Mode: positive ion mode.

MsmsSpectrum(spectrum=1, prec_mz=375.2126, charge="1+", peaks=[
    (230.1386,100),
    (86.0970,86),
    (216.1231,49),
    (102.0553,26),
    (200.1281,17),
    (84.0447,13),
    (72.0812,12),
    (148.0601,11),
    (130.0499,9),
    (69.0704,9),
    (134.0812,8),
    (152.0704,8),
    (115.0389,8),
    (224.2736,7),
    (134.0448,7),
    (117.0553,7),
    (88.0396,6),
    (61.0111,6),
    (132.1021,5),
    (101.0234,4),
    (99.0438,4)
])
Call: Likely formula C17H30N2O7 ([M+H]+, ion C17H31N2O7+). Estimated probability 0.92. Observed at 2.2 min.
Peak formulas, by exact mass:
  m/z 230.1386 C11H20NO4+
  m/z 216.1231 C10H18NO4+
  m/z 200.1281 C10H18NO3+
  m/z 152.0704 C8H10NO2+
  m/z 148.0601 C5H10NO4+
  m/z 134.0812 C5H12NO3+
  m/z 134.0448 C4H8NO4+
  m/z 132.1021 C6H14NO2+
  m/z 130.0499 C5H8NO3+
  m/z 117.0553 C5H9O3+
  m/z 115.0389 C5H7O3+
  m/z 102.0553 C4H8NO2+
  m/z 101.0234 C4H5O3+
  m/z 99.0438 C5H7O2+
  m/z 88.0396 C3H6NO2+
  m/z 86.0970 C5H12N+
  m/z 84.0447 C4H6NO+
  m/z 72.0812 C4H10N+
  m/z 69.0704 C5H9+

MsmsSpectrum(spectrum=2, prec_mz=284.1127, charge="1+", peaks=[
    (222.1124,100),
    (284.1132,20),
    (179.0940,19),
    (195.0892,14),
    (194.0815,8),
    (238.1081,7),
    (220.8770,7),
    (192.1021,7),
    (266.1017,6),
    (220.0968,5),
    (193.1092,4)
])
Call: The ion is C13H18NO6+. Estimated probability 1.00. Observed at 2.2 min.
Peak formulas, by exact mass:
  m/z 284.1132 precursor
  m/z 238.1081 C12H16NO4+
  m/z 222.1124 C12H16NO3+
  m/z 220.0968 C12H14NO3+
  m/z 195.0892 C10H13NO3+•
  m/z 194.0815 C10H12NO3+
  m/z 192.1021 C11H14NO2+
  m/z 179.0940 C10H13NO2+•

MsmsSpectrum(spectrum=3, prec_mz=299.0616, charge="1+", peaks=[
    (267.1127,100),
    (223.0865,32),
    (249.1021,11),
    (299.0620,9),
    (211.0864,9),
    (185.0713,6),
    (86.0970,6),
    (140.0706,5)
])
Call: Not annotated. Observed at 2.2 min.

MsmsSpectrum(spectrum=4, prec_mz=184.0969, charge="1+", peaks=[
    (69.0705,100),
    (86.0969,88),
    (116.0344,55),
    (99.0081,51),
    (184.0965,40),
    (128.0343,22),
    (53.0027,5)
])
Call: The ion is C9H14NO3+. May be an in-source fragment. Estimated probability 1.00. Observed at 2.2 min.
Peak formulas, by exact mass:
  m/z 184.0965 precursor
  m/z 128.0343 C5H6NO3+
  m/z 116.0344 C4H6NO3+
  m/z 99.0081 C4H3O3+
  m/z 86.0969 C5H12N+
  m/z 69.0705 C5H9+
  m/z 53.0027 C3HO+

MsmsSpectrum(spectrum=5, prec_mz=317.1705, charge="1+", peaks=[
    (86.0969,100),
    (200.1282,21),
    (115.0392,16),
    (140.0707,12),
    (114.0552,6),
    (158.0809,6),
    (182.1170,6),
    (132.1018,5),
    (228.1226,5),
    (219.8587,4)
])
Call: Likely formula C14H24N2O6 ([M+H]+, ion C14H25N2O6+). Class: Carboxylic acids and derivatives. Estimated probability 0.99. Observed at 2.2 min.
Peak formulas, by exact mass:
  m/z 200.1282 C10H18NO3+
  m/z 158.0809 C7H12NO3+
  m/z 140.0707 C7H10NO2+
  m/z 132.1018 C6H14NO2+
  m/z 115.0392 C5H7O3+
  m/z 114.0552 C5H8NO2+
  m/z 86.0969 C5H12N+

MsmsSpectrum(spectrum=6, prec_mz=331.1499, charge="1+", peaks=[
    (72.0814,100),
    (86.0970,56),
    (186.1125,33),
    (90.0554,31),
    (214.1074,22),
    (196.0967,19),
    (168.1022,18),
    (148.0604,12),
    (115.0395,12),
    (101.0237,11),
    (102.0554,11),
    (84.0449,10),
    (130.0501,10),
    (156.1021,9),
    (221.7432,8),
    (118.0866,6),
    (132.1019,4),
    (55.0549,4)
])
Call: Likely formula C14H22N2O7 ([M+H]+, ion C14H23N2O7+). Class: Carboxylic acids and derivatives. Estimated probability 0.99. Observed at 2.2 min.
Peak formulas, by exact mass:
  m/z 214.1074 C10H16NO4+
  m/z 196.0967 C10H14NO3+
  m/z 186.1125 C9H16NO3+
  m/z 168.1022 C9H14NO2+
  m/z 156.1021 C8H14NO2+
  m/z 148.0604 C5H10NO4+
  m/z 132.1019 C6H14NO2+
  m/z 130.0501 C5H8NO3+
  m/z 118.0866 C5H12NO2+
  m/z 115.0395 C5H7O3+
  m/z 102.0554 C4H8NO2+
  m/z 101.0237 C4H5O3+
  m/z 90.0554 C3H8NO2+
  m/z 86.0970 C5H12N+
  m/z 84.0449 C4H6NO+
  m/z 72.0814 C4H10N+
  m/z 55.0549 C4H7+

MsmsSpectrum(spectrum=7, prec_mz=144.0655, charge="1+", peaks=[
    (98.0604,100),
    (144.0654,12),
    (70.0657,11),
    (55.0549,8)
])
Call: The ion is C6H10NO3+. Class: Carboxylic acids and derivatives. Estimated probability 1.00. Observed at 2.3 min.
Peak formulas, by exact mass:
  m/z 144.0654 precursor
  m/z 98.0604 C5H8NO+
  m/z 70.0657 C4H8N+
  m/z 55.0549 C4H7+

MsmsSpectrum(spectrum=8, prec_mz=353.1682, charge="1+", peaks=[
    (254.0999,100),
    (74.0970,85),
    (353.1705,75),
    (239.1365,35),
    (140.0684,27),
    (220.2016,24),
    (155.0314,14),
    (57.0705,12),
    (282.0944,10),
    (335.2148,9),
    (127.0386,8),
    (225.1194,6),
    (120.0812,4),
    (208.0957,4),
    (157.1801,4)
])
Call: Likely formula C15H26N2O6 ([M+Na]+, ion C15H26N2NaO6+). This ion alone may not settle the call. Estimated probability 0.91. Observed at 2.3 min.
Peak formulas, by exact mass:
  m/z 353.1705 precursor
  m/z 254.0999 C10H17NNaO5+
  m/z 239.1365 C10H20N2NaO3+
  m/z 208.0957 C9H15NNaO3+
  m/z 155.0314 C5H8NaO4+
  m/z 140.0684 C5H11NNaO2+
  m/z 127.0386 C6H7O3+
  m/z 120.0812 C8H10N+
  m/z 74.0970 C4H12N+
  m/z 57.0705 C4H9+

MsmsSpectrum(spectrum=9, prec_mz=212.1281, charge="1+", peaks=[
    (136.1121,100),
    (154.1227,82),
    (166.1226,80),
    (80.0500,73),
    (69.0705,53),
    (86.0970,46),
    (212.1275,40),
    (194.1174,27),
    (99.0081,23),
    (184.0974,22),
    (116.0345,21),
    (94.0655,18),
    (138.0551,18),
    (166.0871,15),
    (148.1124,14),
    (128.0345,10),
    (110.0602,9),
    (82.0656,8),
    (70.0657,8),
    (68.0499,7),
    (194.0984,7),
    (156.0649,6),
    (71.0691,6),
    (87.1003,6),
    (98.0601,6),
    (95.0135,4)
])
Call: Likely formula C11H17NO3 ([M+H]+, ion C11H18NO3+). Estimated probability 0.90. Observed at 2.3 min.
Peak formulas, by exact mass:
  m/z 212.1275 precursor
  m/z 194.1174 C11H16NO2+
  m/z 184.0974 C9H14NO3+
  m/z 166.1226 C10H16NO+
  m/z 166.0871 C9H12NO2+
  m/z 154.1227 C9H16NO+
  m/z 148.1124 C10H14N+
  m/z 138.0551 C7H8NO2+
  m/z 136.1121 C9H14N+
  m/z 128.0345 C5H6NO3+
  m/z 116.0345 C4H6NO3+
  m/z 110.0602 C6H8NO+
  m/z 99.0081 C4H3O3+
  m/z 98.0601 C5H8NO+
  m/z 95.0135 C5H3O2+
  m/z 94.0655 C6H8N+
  m/z 86.0970 C5H12N+
  m/z 82.0656 C5H8N+
  m/z 80.0500 C5H6N+
  m/z 70.0657 C4H8N+
  m/z 69.0705 C5H9+
  m/z 68.0499 C4H6N+

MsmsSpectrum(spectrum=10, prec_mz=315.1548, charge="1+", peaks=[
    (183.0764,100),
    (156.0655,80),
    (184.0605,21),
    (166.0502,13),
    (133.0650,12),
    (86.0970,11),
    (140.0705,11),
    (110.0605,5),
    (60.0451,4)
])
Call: Tentative composition C14H23N2O6+. Estimated probability 0.76. Observed at 2.3 min.
Peak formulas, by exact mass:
  m/z 184.0605 C8H10NO4+
  m/z 183.0764 C8H11N2O3+
  m/z 166.0502 C8H8NO3+
  m/z 156.0655 C7H10NO3+
  m/z 140.0705 C7H10NO2+
  m/z 133.0650 C9H9O+
  m/z 110.0605 C6H8NO+
  m/z 86.0970 C5H12N+
  m/z 60.0451 C2H6NO+

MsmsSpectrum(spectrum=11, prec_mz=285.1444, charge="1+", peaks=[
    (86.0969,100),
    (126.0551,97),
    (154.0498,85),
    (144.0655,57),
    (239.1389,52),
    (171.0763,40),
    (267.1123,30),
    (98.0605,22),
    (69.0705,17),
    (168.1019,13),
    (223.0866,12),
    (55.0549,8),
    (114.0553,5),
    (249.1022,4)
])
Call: Tentative composition C13H21N2O5+. Estimated probability 0.55. Observed at 2.4 min.
Possible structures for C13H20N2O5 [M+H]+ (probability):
  CCC(C)C(NC(=O)CCN1C(=O)CCC1=O)C(=O)O (0.06)
  CCC(C)C(NC(=O)C(C)N1C(=O)CCC1=O)C(=O)O (0.04)
  other (0.90)
Peak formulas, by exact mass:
  m/z 239.1389 C12H19N2O3+
  m/z 171.0763 C7H11N2O3+
  m/z 168.1019 C9H14NO2+
  m/z 154.0498 C7H8NO3+
  m/z 144.0655 C6H10NO3+
  m/z 126.0551 C6H8NO2+
  m/z 114.0553 C5H8NO2+
  m/z 98.0605 C5H8NO+
  m/z 86.0969 C5H12N+
  m/z 69.0705 C5H9+
  m/z 55.0549 C4H7+

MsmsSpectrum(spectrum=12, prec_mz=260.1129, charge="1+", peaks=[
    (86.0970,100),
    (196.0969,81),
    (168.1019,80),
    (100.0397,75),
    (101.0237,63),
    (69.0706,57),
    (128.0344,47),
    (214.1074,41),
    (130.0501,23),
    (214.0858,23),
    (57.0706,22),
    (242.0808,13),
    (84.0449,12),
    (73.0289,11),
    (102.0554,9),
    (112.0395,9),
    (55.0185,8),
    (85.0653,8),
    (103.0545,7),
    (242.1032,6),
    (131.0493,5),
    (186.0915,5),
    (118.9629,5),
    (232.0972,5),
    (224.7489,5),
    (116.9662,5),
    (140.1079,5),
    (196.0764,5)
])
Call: Likely formula C11H17NO6 ([M+H]+, ion C11H18NO6+). Class: Carboxylic acids and derivatives. Estimated probability 0.95. Observed at 2.4 min.
Possible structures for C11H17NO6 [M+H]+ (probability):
  CCC(C)C(NC(=O)C(=O)CCC(=O)O)C(=O)O (in silico) (0.19)
  other (0.81)
Peak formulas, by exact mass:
  m/z 242.1032 C11H16NO5+
  m/z 214.1074 C10H16NO4+
  m/z 196.0969 C10H14NO3+
  m/z 168.1019 C9H14NO2+
  m/z 140.1079 C8H14NO+
  m/z 131.0493 C9H7O+
  m/z 130.0501 C5H8NO3+
  m/z 128.0344 C5H6NO3+
  m/z 112.0395 C5H6NO2+
  m/z 103.0545 C8H7+
  m/z 102.0554 C4H8NO2+
  m/z 101.0237 C4H5O3+
  m/z 100.0397 C4H6NO2+
  m/z 86.0970 C5H12N+
  m/z 85.0653 C5H9O+
  m/z 84.0449 C4H6NO+
  m/z 73.0289 C3H5O2+
  m/z 69.0706 C5H9+
  m/z 57.0706 C4H9+
  m/z 55.0185 C3H3O+

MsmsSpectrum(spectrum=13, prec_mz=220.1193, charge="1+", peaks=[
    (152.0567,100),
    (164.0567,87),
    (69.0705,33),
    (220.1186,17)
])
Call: The ion is C10H14N5O+. Estimated probability 1.00. Observed at 2.4 min.
Peak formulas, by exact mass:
  m/z 220.1186 precursor
  m/z 164.0567 C6H6N5O+
  m/z 152.0567 C5H6N5O+
  m/z 69.0705 C5H9+

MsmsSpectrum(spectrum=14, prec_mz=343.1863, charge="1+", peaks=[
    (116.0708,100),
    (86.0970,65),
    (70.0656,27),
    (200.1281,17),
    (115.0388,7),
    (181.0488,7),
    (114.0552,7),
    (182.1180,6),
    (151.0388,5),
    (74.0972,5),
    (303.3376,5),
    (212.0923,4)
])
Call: Likely formula C16H26N2O6 ([M+H]+, ion C16H27N2O6+). Class: Carboxylic acids and derivatives. Estimated probability 0.98. Observed at 2.4 min.
Possible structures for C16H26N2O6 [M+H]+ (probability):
  CCC(C)C(NC(=O)CCCC(=O)O)C(=O)N1CCCC1C(=O)O (in silico) (0.12)
  other (0.88)
Peak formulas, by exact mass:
  m/z 212.0923 C10H14NO4+
  m/z 200.1281 C10H18NO3+
  m/z 182.1180 C10H16NO2+
  m/z 151.0388 C8H7O3+
  m/z 116.0708 C5H10NO2+
  m/z 115.0388 C5H7O3+
  m/z 114.0552 C5H8NO2+
  m/z 86.0970 C5H12N+
  m/z 74.0972 C4H12N+
  m/z 70.0656 C4H8N+

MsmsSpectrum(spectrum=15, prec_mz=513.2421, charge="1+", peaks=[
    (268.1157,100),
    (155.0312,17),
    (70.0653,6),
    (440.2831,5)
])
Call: Likely formula C11H19NO5 ([2M+Na]+, ion C22H38N2NaO10+). Class: Carboxylic acids and derivatives. This ion alone may not settle the call. Estimated probability 0.93. Observed at 2.4 min.
Peak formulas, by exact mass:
  m/z 268.1157 C11H19NNaO5+
  m/z 70.0653 C4H8N+

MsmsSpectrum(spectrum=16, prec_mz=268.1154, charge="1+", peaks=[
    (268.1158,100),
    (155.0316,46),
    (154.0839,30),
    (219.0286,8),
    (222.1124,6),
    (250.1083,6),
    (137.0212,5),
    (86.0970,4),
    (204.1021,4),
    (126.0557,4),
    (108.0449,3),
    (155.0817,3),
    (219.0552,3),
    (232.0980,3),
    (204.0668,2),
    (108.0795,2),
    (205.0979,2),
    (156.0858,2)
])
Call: Likely formula C11H19NO5 ([M+Na]+, ion C11H19NNaO5+). Estimated probability 0.94. Observed at 2.4 min.
Peak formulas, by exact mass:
  m/z 268.1158 precursor
  m/z 155.0316 C5H8NaO4+
  m/z 154.0839 C6H13NNaO2+
  m/z 137.0212 C5H6NaO3+
  m/z 126.0557 C6H8NO2+
  m/z 108.0795 C5H11NNa+
  m/z 108.0449 C6H6NO+
  m/z 86.0970 C5H12N+

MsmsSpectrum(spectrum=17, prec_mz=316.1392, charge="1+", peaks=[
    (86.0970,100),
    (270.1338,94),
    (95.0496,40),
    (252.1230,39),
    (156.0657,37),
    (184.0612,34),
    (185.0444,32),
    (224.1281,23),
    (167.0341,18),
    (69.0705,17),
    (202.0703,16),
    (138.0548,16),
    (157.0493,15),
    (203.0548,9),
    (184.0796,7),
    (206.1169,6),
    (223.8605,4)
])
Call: Likely formula C14H21NO7 ([M+H]+, ion C14H22NO7+). Estimated probability 0.93. Observed at 2.5 min.
Peak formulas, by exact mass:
  m/z 270.1338 C13H20NO5+
  m/z 252.1230 C13H18NO4+
  m/z 224.1281 C12H18NO3+
  m/z 203.0548 C8H11O6+
  m/z 185.0444 C8H9O5+
  m/z 184.0612 C8H10NO4+
  m/z 167.0341 C8H7O4+
  m/z 157.0493 C7H9O4+
  m/z 156.0657 C7H10NO3+
  m/z 138.0548 C7H8NO2+
  m/z 95.0496 C6H7O+
  m/z 86.0970 C5H12N+
  m/z 69.0705 C5H9+

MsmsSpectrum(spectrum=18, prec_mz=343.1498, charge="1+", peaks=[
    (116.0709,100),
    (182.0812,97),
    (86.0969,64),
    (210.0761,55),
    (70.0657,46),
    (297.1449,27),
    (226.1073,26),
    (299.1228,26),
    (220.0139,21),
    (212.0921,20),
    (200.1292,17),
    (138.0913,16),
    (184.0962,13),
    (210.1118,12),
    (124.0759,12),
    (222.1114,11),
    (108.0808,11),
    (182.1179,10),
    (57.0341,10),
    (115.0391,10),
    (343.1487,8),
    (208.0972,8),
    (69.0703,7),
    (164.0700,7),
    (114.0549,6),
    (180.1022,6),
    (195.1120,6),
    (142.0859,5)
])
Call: Likely formula C15H22N2O7 ([M+H]+, ion C15H23N2O7+). Class: Carboxylic acids and derivatives. Estimated probability 0.85. Observed at 2.5 min.
Peak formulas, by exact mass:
  m/z 343.1487 precursor
  m/z 297.1449 C14H21N2O5+
  m/z 226.1073 C11H16NO4+
  m/z 212.0921 C10H14NO4+
  m/z 210.0761 C10H12NO4+
  m/z 208.0972 C11H14NO3+
  m/z 200.1292 C10H18NO3+
  m/z 182.1179 C10H16NO2+
  m/z 182.0812 C9H12NO3+
  m/z 180.1022 C10H14NO2+
  m/z 142.0859 C7H12NO2+
  m/z 138.0913 C8H12NO+
  m/z 124.0759 C7H10NO+
  m/z 116.0709 C5H10NO2+
  m/z 115.0391 C5H7O3+
  m/z 114.0549 C5H8NO2+
  m/z 108.0808 C7H10N+
  m/z 86.0969 C5H12N+
  m/z 70.0657 C4H8N+
  m/z 69.0703 C5H9+
  m/z 57.0341 C3H5O+

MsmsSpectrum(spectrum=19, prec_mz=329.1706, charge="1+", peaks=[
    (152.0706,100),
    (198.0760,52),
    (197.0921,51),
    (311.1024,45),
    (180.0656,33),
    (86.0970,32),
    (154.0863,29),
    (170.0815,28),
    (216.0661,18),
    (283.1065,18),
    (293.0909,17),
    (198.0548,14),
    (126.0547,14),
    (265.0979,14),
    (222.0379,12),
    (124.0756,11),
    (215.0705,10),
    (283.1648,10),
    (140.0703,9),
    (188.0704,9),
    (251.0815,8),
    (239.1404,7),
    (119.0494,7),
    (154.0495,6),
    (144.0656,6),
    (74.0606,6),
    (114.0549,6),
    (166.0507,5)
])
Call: Likely formula C15H24N2O6 ([M+H]+, ion C15H25N2O6+). Class: Carboxylic acids and derivatives. Estimated probability 0.88. Observed at 2.6 min.
Peak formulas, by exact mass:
  m/z 283.1065 C13H17NO6+•
  m/z 239.1404 C12H19N2O3+
  m/z 216.0661 C12H10NO3+
  m/z 215.0705 C13H11O3+
  m/z 198.0760 C9H12NO4+
  m/z 198.0548 C12H8NO2+
  m/z 197.0921 C9H13N2O3+
  m/z 180.0656 C9H10NO3+
  m/z 170.0815 C8H12NO3+
  m/z 166.0507 C8H8NO3+
  m/z 154.0863 C8H12NO2+
  m/z 154.0495 C7H8NO3+
  m/z 152.0706 C8H10NO2+
  m/z 144.0656 C6H10NO3+
  m/z 140.0703 C7H10NO2+
  m/z 126.0547 C6H8NO2+
  m/z 124.0756 C7H10NO+
  m/z 119.0494 C8H7O+
  m/z 114.0549 C5H8NO2+
  m/z 86.0970 C5H12N+
  m/z 74.0606 C3H8NO+

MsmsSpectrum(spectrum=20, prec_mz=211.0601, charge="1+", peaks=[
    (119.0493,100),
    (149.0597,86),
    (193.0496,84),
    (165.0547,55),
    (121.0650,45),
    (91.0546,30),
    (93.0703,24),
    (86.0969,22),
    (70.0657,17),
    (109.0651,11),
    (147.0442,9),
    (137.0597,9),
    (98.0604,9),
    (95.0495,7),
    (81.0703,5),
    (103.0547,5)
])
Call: Ion C10H11O5+; neutral C10H10O5, RDBE 6; structure open. Observed at 2.6 min.
Peak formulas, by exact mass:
  m/z 193.0496 C10H9O4+
  m/z 165.0547 C9H9O3+
  m/z 149.0597 C9H9O2+
  m/z 147.0442 C9H7O2+
  m/z 137.0597 C8H9O2+
  m/z 121.0650 C8H9O+
  m/z 119.0493 C8H7O+
  m/z 109.0651 C7H9O+
  m/z 103.0547 C8H7+
  m/z 95.0495 C6H7O+
  m/z 93.0703 C7H9+
  m/z 91.0546 C7H7+
  m/z 81.0703 C6H9+

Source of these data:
Listed for the study as a whole: Botrytis cinerea, Bacillus subtilis
Mass spectrometer: Q Exactive HF
Study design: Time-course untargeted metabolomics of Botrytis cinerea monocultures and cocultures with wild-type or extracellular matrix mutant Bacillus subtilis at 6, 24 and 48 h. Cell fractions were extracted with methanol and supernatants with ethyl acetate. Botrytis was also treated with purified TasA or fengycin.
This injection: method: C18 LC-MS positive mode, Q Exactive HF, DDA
Project: Botrytis-Bacillus - Interaction
